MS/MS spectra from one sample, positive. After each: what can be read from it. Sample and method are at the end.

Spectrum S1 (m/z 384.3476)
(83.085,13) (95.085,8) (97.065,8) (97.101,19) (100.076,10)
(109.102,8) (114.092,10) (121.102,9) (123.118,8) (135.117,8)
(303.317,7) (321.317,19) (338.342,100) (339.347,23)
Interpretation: Ion C23H46NO3+, likely [M+H]+ of C23H45NO3; structure open. (p = 0.98). It comes off at 11.2 min.
Annotated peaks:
83.085 = C6H11+
97.065 = C6H9O+
97.101 = C7H13+
100.076 = C5H10NO+
109.102 = C8H13+
114.092 = C6H12NO+
121.102 = C9H13+
135.117 = C10H15+
321.317 = C22H41O+ (loss of CH5NO2)
338.342 = C22H44NO+ (loss of CH2O2)

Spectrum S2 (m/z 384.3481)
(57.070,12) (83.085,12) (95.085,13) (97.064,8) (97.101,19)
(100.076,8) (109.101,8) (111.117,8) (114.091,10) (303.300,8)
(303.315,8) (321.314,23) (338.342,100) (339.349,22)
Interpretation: Ion C23H46NO3+, likely [M+H]+ of C23H45NO3; structure open. (p = 0.98). It comes off at 11.2 min.
Annotated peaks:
57.070 = C4H9+
83.085 = C6H11+
95.085 = C7H11+
97.064 = C6H9O+
97.101 = C7H13+
100.076 = C5H10NO+
109.101 = C8H13+
111.117 = C8H15+
114.091 = C6H12NO+
321.314 = C22H41O+ (loss of CH5NO2)
338.342 = C22H44NO+ (loss of CH2O2)

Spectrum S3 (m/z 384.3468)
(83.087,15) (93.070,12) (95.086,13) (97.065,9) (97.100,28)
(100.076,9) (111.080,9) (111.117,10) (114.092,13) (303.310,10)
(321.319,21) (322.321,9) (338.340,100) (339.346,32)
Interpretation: Ion C23H46NO3+, likely [M+H]+ of C23H45NO3; structure open. (p = 0.93). It comes off at 11.2 min.
Ranked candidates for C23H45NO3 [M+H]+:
23-amino-23-oxotricosanoic acid, NC(=O)CCCCCCCCCCCCCCCCCCCCCC(=O)O (0.09)
2-amino-8-oxotricosanoic acid, CCCCCCCCCCCCCCCC(=O)CCCCCC(N)C(=O)O (0.05)
not listed (0.86)
Annotated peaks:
83.087 = C6H11+
93.070 = C7H9+
95.086 = C7H11+
97.065 = C6H9O+
97.100 = C7H13+
100.076 = C5H10NO+
111.080 = C7H11O+
111.117 = C8H15+
114.092 = C6H12NO+
338.340 = C22H44NO+ (loss of CH2O2)

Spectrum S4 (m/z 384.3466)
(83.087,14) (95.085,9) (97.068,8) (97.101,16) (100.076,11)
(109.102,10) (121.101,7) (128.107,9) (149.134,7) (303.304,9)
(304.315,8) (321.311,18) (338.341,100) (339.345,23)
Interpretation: Ion C23H46NO3+, likely [M+H]+ of C23H45NO3; structure open. (p = 0.97). It comes off at 11.4 min.
Annotated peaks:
95.085 = C7H11+
97.101 = C7H13+
100.076 = C5H10NO+
109.102 = C8H13+
121.101 = C9H13+
128.107 = C7H14NO+
303.304 = C22H39+ (loss of CH7NO3)
338.341 = C22H44NO+ (loss of CH2O2)

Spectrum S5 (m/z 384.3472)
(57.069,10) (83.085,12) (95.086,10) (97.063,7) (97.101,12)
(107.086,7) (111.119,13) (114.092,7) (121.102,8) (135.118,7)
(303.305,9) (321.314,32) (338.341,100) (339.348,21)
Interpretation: Ion C23H46NO3+, likely [M+H]+ of C23H45NO3; structure open. (p = 0.97). It comes off at 11.4 min.
Annotated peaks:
57.069 = C4H9+
83.085 = C6H11+
95.086 = C7H11+
97.101 = C7H13+
107.086 = C8H11+
114.092 = C6H12NO+
121.102 = C9H13+
135.118 = C10H15+
303.305 = C22H39+ (loss of CH7NO3)
321.314 = C22H41O+ (loss of CH5NO2)
338.341 = C22H44NO+ (loss of CH2O2)

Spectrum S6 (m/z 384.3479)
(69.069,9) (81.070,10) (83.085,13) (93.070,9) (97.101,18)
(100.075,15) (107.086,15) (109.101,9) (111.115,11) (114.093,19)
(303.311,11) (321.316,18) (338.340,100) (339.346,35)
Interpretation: Ion formula C23H46NO3+; adduct and structure open. (p = 0.93). It comes off at 11.4 min.
Annotated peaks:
69.069 = C5H9+
81.070 = C6H9+
83.085 = C6H11+
93.070 = C7H9+
97.101 = C7H13+
107.086 = C8H11+
109.101 = C8H13+
321.316 = C22H41O+ (loss of CH5NO2)
338.340 = C22H44NO+ (loss of CH2O2)

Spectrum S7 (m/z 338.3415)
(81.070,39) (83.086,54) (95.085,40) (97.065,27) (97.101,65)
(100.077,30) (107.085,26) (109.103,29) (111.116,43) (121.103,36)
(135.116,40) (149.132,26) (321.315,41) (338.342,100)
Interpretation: Ion C22H44NO+, likely [M+H]+ of C22H43NO; structure open. Likely class: Fatty Acyls. (p = 0.96). It comes off at 11.4 min.
Annotated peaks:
81.070 = C6H9+
83.086 = C6H11+
95.085 = C7H11+
97.065 = C6H9O+
97.101 = C7H13+
107.085 = C8H11+
111.116 = C8H15+
135.116 = C10H15+
149.132 = C11H17+ (loss of C11H27NO)
321.315 = C22H41O+ (loss of NH3)
338.342 = C22H44NO+ precursor

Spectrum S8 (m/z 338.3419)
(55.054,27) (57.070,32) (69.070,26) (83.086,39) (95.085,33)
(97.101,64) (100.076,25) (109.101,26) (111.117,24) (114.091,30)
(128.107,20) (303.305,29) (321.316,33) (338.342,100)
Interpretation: Ion formula C22H44NO+; adduct and structure open. Likely class: Fatty Acyls. (p = 1.00). It comes off at 11.4 min.
Annotated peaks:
55.054 = C4H7+
57.070 = C4H9+
69.070 = C5H9+
83.086 = C6H11+
95.085 = C7H11+
97.101 = C7H13+
100.076 = C5H10NO+
109.101 = C8H13+
111.117 = C8H15+
114.091 = C6H12NO+
128.107 = C7H14NO+
303.305 = C22H39+ (loss of H2O + NH3)
321.316 = C22H41O+ (loss of NH3)
338.342 = C22H44NO+ precursor

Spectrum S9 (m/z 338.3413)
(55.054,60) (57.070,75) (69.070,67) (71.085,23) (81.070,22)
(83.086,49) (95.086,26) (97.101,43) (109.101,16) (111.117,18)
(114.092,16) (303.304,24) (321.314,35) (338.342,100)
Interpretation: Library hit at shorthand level: FA 22:1 amide | C22H43NO | [M+H]+. Class: fatty acid amide. May be an in-source fragment of S5. It comes off at 11.4 min.
Annotated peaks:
55.054 = C4H7+
57.070 = C4H9+
69.070 = C5H9+
71.085 = C5H11+
81.070 = C6H9+
83.086 = C6H11+
95.086 = C7H11+
97.101 = C7H13+
109.101 = C8H13+
111.117 = C8H15+
114.092 = C6H12NO+
303.304 = C22H39+ (loss of H2O + NH3)
321.314 = C22H41O+ (loss of NH3)
338.342 = C22H44NO+ precursor

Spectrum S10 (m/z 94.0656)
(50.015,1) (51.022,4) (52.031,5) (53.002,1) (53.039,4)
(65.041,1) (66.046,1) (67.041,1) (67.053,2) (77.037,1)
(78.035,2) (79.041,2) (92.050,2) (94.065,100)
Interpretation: Ion formula C6H8N+; adduct and structure open. Likely class: Pyridines and derivatives. (p = 1.00). It comes off at 11.5 min.
Annotated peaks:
50.015 = C4H2+•
51.022 = C4H3+ (loss of C2H5N)
53.039 = C4H5+ (loss of C2H3N)
78.035 = C5H4N+ (loss of CH4)
79.041 = C5H5N+•
94.065 = C6H8N+ precursor

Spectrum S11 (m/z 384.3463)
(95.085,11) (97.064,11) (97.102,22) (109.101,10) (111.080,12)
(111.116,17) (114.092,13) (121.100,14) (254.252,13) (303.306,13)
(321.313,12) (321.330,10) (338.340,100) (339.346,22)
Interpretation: Ion C23H46NO3+, likely [M+H]+ of C23H45NO3; structure open. (p = 0.95). It comes off at 11.6 min.
Annotated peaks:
95.085 = C7H11+
97.102 = C7H13+
109.101 = C8H13+
111.080 = C7H11O+
111.116 = C8H15+
114.092 = C6H12NO+
303.306 = C22H39+ (loss of CH7NO3)
338.340 = C22H44NO+ (loss of CH2O2)

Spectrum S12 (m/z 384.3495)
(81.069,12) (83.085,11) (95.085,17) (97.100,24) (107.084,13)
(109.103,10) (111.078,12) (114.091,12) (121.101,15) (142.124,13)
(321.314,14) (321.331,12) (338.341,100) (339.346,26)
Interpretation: Ion C23H46NO3+, likely [M+H]+ of C23H45NO3; structure open. (p = 0.95). It comes off at 11.6 min.
Annotated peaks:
83.085 = C6H11+
95.085 = C7H11+
97.100 = C7H13+
114.091 = C6H12NO+
121.101 = C9H13+
321.314 = C22H41O+ (loss of CH5NO2)
338.341 = C22H44NO+ (loss of CH2O2)

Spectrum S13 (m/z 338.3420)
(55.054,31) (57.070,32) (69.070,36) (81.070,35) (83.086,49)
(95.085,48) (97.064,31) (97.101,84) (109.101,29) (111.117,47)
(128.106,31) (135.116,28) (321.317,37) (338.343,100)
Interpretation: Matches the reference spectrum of FA 22:1 amide: C22H43NO, ion [M+H]+. Compound class: fatty acid amide. May be an in-source fragment of S11. It comes off at 11.6 min.
Annotated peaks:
55.054 = C4H7+
57.070 = C4H9+
69.070 = C5H9+
81.070 = C6H9+
83.086 = C6H11+
95.085 = C7H11+
97.101 = C7H13+
109.101 = C8H13+
111.117 = C8H15+
128.106 = C7H14NO+
135.116 = C10H15+
321.317 = C22H41O+ (loss of NH3)
338.343 = C22H44NO+ precursor

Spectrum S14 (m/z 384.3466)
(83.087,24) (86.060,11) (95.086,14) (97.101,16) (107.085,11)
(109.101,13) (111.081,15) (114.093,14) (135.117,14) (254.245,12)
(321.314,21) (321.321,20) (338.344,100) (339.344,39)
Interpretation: Ion formula C23H46NO3+; adduct and structure open. (p = 0.98). It comes off at 11.6 min.
Annotated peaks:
86.060 = C4H8NO+
95.086 = C7H11+
97.101 = C7H13+
107.085 = C8H11+
109.101 = C8H13+
111.081 = C7H11O+
135.117 = C10H15+
338.344 = C22H44NO+ (loss of CH2O2)

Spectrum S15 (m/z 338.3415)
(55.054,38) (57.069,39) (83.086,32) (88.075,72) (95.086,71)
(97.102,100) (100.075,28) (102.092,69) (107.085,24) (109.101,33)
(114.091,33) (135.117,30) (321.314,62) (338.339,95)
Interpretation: Tentative: FA 22:1 amide (C22H43NO, [M+H]+). Class: fatty acid amide. It comes off at 11.8 min.
Annotated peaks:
55.054 = C4H7+
57.069 = C4H9+
83.086 = C6H11+
95.086 = C7H11+
97.102 = C7H13+
100.075 = C5H10NO+
107.085 = C8H11+
109.101 = C8H13+
114.091 = C6H12NO+
135.117 = C10H15+
321.314 = C22H41O+ (loss of NH3)
338.339 = C22H44NO+ precursor

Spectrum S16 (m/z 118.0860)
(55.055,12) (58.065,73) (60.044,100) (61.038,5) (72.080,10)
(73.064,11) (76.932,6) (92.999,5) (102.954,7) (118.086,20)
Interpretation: Ion formula C5H12NO2+; adduct and structure open. (p = 0.91). It comes off at 11.9 min.
Annotated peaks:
55.055 = C4H7+ (loss of CH5NO2)
58.065 = C3H8N+ (loss of C2H4O2)
60.044 = C2H6NO+ (loss of C3H6O)
72.080 = C4H10N+ (loss of CH2O2)
73.064 = C4H9O+ (loss of CH3NO)
118.086 = C5H12NO2+ precursor

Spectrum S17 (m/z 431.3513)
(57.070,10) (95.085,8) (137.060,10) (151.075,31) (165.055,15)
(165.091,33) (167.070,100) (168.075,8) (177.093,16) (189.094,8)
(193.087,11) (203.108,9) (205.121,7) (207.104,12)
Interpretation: Ion formula C28H47O3+; adduct and structure open. (p = 0.93). It comes off at 12.2 min.
Annotated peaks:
57.070 = C4H9+
95.085 = C7H11+
137.060 = C8H9O2+
151.075 = C9H11O2+
165.055 = C9H9O3+
165.091 = C10H13O2+
167.070 = C9H11O3+
203.108 = C13H15O2+
205.121 = C13H17O2+

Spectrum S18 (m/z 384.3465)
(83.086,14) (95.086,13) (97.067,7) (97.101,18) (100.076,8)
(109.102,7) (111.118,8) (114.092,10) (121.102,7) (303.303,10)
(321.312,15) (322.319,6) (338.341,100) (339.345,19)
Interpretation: Ion C23H46NO3+, likely [M+H]+ of C23H45NO3; structure open. (p = 0.98). It comes off at 12.2 min.
Annotated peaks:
83.086 = C6H11+
95.086 = C7H11+
97.101 = C7H13+
100.076 = C5H10NO+
109.102 = C8H13+
111.118 = C8H15+
114.092 = C6H12NO+
121.102 = C9H13+
338.341 = C22H44NO+ (loss of CH2O2)

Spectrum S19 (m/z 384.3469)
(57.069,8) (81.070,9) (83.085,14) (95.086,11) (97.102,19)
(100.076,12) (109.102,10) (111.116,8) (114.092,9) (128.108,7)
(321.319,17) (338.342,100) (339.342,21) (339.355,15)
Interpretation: Ion C23H46NO3+, likely [M+H]+ of C23H45NO3; structure open. (p = 0.97). It comes off at 12.2 min.
Annotated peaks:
57.069 = C4H9+
81.070 = C6H9+
83.085 = C6H11+
95.086 = C7H11+
97.102 = C7H13+
100.076 = C5H10NO+
109.102 = C8H13+
111.116 = C8H15+
114.092 = C6H12NO+
338.342 = C22H44NO+ (loss of CH2O2)

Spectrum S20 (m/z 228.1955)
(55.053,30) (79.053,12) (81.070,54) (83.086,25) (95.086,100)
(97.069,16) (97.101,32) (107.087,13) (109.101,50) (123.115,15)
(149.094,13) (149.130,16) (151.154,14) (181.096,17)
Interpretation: Ion formula C13H26NO2+; adduct and structure open. (p = 1.00). It comes off at 12.2 min.
Annotated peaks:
55.053 = C4H7+ (loss of C9H19NO2)
81.070 = C6H9+ (loss of C7H17NO2)
83.086 = C6H11+ (loss of C7H15NO2)
95.086 = C7H11+ (loss of C6H15NO2)
97.101 = C7H13+ (loss of C6H13NO2)
109.101 = C8H13+ (loss of C5H13NO2)

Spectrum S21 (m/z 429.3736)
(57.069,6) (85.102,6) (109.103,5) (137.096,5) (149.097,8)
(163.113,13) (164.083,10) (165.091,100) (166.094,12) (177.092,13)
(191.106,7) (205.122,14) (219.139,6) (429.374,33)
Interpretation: Ion formula C29H49O2+; adduct and structure open. Likely class: Prenol lipids. (p = 0.98). It comes off at 12.3 min.
Ranked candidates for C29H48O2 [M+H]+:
Cc1c(C)c2c(c(C)c1O)CCC(C)(C=CCC(C)CCCC(C)CCCC(C)C)O2 (0.26)
not listed (0.74)
Annotated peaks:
57.069 = C4H9+
85.102 = C6H13+
137.096 = C9H13O+
149.097 = C10H13O+
163.113 = C11H15O+
165.091 = C10H13O2+
177.092 = C11H13O2+
205.122 = C13H17O2+
219.139 = C14H19O2+
429.374 = C29H49O2+ precursor

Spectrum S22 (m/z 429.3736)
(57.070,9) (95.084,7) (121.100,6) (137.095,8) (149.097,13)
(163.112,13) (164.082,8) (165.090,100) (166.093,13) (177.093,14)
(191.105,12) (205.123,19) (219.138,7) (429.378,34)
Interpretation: Ion formula C29H49O2+; adduct and structure open. Likely class: Prenol lipids. (p = 0.98). It comes off at 12.3 min.
Ranked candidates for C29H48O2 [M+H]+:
Cc1c(C)c2c(c(C)c1O)CCC(C)(C=CCC(C)CCCC(C)CCCC(C)C)O2 (0.26)
not listed (0.74)
Annotated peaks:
57.070 = C4H9+
121.100 = C9H13+
149.097 = C10H13O+
163.112 = C11H15O+
165.090 = C10H13O2+
205.123 = C13H17O2+
219.138 = C14H19O2+

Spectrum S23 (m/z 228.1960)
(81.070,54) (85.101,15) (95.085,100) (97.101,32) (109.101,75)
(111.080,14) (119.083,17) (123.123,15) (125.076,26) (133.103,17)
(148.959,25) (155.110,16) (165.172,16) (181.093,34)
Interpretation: Ion formula C13H26NO2+; adduct and structure open. (p = 0.98). It comes off at 12.4 min.
Annotated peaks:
81.070 = C6H9+ (loss of C7H17NO2)
85.101 = C6H13+ (loss of C7H13NO2)
95.085 = C7H11+ (loss of C6H15NO2)
97.101 = C7H13+ (loss of C6H13NO2)
109.101 = C8H13+ (loss of C5H13NO2)

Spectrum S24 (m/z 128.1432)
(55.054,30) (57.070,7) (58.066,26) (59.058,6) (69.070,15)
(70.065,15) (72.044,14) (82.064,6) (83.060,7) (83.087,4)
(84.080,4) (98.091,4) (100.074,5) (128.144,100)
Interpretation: Ion C8H18N+, likely [M+H]+ of C8H17N; structure open. (p = 0.92). It comes off at 12.9 min.
Annotated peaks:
55.054 = C4H7+ (loss of C4H11N)
57.070 = C4H9+ (loss of C4H9N)
58.066 = C3H8N+ (loss of C5H10)
69.070 = C5H9+ (loss of C3H9N)
70.065 = C4H8N+ (loss of C4H10)
83.087 = C6H11+ (loss of C2H7N)
128.144 = C8H18N+ precursor

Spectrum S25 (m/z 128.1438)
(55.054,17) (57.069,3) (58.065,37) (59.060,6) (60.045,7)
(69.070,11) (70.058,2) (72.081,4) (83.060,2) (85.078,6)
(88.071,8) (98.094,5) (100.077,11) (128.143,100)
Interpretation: Ion C8H18N+, likely [M+H]+ of C8H17N; structure open. (p = 0.94). It comes off at 13.1 min.
Annotated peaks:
55.054 = C4H7+ (loss of C4H11N)
57.069 = C4H9+ (loss of C4H9N)
58.065 = C3H8N+ (loss of C5H10)
69.070 = C5H9+ (loss of C3H9N)
72.081 = C4H10N+ (loss of C4H8)
128.143 = C8H18N+ precursor

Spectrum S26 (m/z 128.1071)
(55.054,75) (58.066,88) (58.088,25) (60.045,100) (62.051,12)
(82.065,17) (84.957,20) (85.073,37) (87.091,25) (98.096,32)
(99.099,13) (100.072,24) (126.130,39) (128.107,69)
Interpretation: Ion formula C7H14NO+; adduct and structure open. (p = 0.92). It comes off at 13.3 min.
Annotated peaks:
55.054 = C4H7+ (loss of C3H7NO)
58.066 = C3H8N+ (loss of C4H6O)
60.045 = C2H6NO+ (loss of C5H8)
82.065 = C5H8N+ (loss of C2H6O)
98.096 = C6H12N+ (loss of CH2O)
128.107 = C7H14NO+ precursor

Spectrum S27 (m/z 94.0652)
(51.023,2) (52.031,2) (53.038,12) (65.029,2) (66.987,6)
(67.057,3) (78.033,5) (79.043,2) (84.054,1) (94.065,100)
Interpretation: Ion formula C6H8N+; adduct and structure open. Likely class: Pyridines and derivatives. (p = 1.00). It comes off at 13.8 min.
Annotated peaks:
51.023 = C4H3+ (loss of C2H5N)
53.038 = C4H5+ (loss of C2H3N)
78.033 = C5H4N+ (loss of CH4)
94.065 = C6H8N+ precursor

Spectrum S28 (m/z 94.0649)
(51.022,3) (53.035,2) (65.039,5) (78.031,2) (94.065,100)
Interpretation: Ion formula C6H8N+; adduct and structure open. (p = 1.00). It comes off at 14.3 min.
Annotated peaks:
51.022 = C4H3+ (loss of C2H5N)
65.039 = C5H5+ (loss of CH3N)
94.065 = C6H8N+ precursor

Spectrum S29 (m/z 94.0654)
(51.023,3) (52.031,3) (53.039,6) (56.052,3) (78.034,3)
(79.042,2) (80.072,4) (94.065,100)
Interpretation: Ion formula C6H8N+; adduct and structure open. (p = 0.96). It comes off at 14.4 min.
Annotated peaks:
51.023 = C4H3+ (loss of C2H5N)
53.039 = C4H5+ (loss of C2H3N)
78.034 = C5H4N+ (loss of CH4)
79.042 = C5H5N+•
94.065 = C6H8N+ precursor

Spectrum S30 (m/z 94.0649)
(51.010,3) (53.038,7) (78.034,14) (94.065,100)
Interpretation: Ion formula C6H8N+; adduct and structure open. (p = 1.00). It comes off at 14.7 min.
Annotated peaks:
51.010 = C3HN+•
53.038 = C4H5+ (loss of C2H3N)
78.034 = C5H4N+ (loss of CH4)
94.065 = C6H8N+ precursor

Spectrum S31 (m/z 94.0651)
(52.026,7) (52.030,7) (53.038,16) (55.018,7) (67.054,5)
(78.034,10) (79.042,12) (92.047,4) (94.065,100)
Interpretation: Ion formula C6H8N+; adduct and structure open. (p = 0.92). It comes off at 14.9 min.
Annotated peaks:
53.038 = C4H5+ (loss of C2H3N)
67.054 = C5H7+ (loss of HCN)
78.034 = C5H4N+ (loss of CH4)
79.042 = C5H5N+•
94.065 = C6H8N+ precursor

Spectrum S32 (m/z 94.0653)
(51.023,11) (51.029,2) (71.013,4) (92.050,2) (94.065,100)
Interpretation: Ion formula C6H8N+; adduct and structure open. (p = 0.92). It comes off at 15.2 min.
Annotated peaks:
51.023 = C4H3+ (loss of C2H5N)
94.065 = C6H8N+ precursor

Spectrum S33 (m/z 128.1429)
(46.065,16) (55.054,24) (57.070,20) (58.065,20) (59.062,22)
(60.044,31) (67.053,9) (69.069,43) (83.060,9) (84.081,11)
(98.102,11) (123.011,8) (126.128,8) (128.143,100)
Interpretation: Ion C8H18N+, likely [M+H]+ of C8H17N; structure open. (p = 0.92). It comes off at 15.3 min.
Annotated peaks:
46.065 = C2H8N+ (loss of C6H10)
55.054 = C4H7+ (loss of C4H11N)
57.070 = C4H9+ (loss of C4H9N)
58.065 = C3H8N+ (loss of C5H10)
69.069 = C5H9+ (loss of C3H9N)
84.081 = C5H10N+ (loss of C3H8)
128.143 = C8H18N+ precursor

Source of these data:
Sample origin: Dictyotales
Instrument: UHPLC-ESI-MS qTof
Preparation in this study: Algal samples extracted, analysed by UHPLC-ESI-qTOF MS/MS.
Study design: Metabolomic profiles of a worldwide collection of brown algae of the order Dictyotales were acquired to link chemistry to phylogeny and environment. Runs are individual algal specimens plus methanol blanks.
Data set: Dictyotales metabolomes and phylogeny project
